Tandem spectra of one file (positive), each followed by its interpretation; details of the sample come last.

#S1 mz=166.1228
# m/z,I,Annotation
84.9600,16,
95.0939,6,
102.9700,9,
117.0573,6,
120.0808,46,C8H10N+
121.0649,18,C8H9O+
128.9863,8,
137.0836,41,C8H11NO+•
142.9668,24,
143.0027,8,
148.1116,11,C10H14N+
166.1227,100,C10H16NO+ (precursor)
Identity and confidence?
The ion is C10H16NO+. Retention time: 0.5 min.

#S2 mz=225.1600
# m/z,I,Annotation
69.9649,4,
98.0601,24,C5H8NO+
124.0497,4,
140.1069,100,C8H14NO+
197.9332,5,
225.1599,69,C12H21N2O2+ (precursor)
Which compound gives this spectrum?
Ion C12H21N2O2+, likely [M+H]+ of C12H20N2O2; structure open. Retention time: 2.4 min.

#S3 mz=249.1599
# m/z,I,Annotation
69.0341,2,
79.0545,4,
81.0702,4,
84.0444,3,
86.0601,19,C4H8NO+
96.0807,2,
98.0601,10,C5H8NO+
136.1121,5,C9H14N+
164.1071,100,C10H14NO+
249.1600,4,C14H21N2O2+ (precursor)
Annotation?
Ion C14H21N2O2+, likely [M+H]+ of C14H20N2O2; structure open. Retention time: 2.6 min.

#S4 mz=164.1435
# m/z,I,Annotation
64.9061,4,
72.9374,6,
76.9288,5,
90.9475,10,
93.0696,5,C7H9+
100.0244,10,
113.9637,32,
119.0855,100,C9H11+
131.9743,19,
147.1168,14,C11H15+
164.1433,41,C11H18N+ (precursor)
Annotation?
The ion is C11H18N+. Likely class: Benzene and substituted derivatives. Retention time: 3.3 min.

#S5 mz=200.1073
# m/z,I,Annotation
68.0899,4,
106.0653,8,C7H8N+
108.0442,12,C6H6NO+
109.0524,20,C6H7NO+•
176.9809,7,
200.1072,100,C13H14NO+ (precursor)
What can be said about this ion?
Ion C13H14NO+, likely [M+H]+ of C13H13NO; structure open. Retention time: 4.9 min.
Ranked candidates for C13H13NO [M+H]+: p-(p-Toluidino)phenol, Cc1ccc(Nc2ccc(O)cc2)cc1: 0.41; not listed: 0.59

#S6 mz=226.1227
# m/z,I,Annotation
57.0880,2,
90.9767,23,
91.0543,100,C7H7+
95.1145,2,
101.9388,2,
148.0757,7,C9H10NO+
163.9716,3,
171.9548,2,
181.1009,10,C14H13+
226.1230,21,C15H16NO+ (precursor)
Best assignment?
The ion is C15H16NO+. Retention time: 5.1 min.

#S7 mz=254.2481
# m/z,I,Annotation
54.9241,5,
66.9704,4,
86.0599,10,C4H8NO+
100.0756,30,C5H10NO+
169.1017,6,
227.9617,6,
254.2480,100,C16H32NO+ (precursor)
Identity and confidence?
The ion is C16H32NO+. Retention time: 5.2 min.

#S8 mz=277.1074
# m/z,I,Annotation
55.9302,3,
55.9889,3,
58.0362,3,
69.0338,4,C4H5O+
81.0337,13,C5H5O+
93.0705,5,C7H9+
95.0860,3,
97.0282,3,
99.0441,14,C5H7O2+
105.0705,3,
107.0856,5,C8H11+
127.0390,11,C6H7O3+
133.0649,100,C9H9O+
238.1901,5,
277.1078,17,C15H17O5+ (precursor)
Identity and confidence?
The ion is C15H17O5+. Retention time: 5.6 min.

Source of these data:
Acquired on: Q Exactive
Study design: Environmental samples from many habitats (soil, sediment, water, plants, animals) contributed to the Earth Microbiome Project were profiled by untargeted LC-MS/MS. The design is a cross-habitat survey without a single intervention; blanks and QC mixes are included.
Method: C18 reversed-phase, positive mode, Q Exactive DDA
Run type: blank
Data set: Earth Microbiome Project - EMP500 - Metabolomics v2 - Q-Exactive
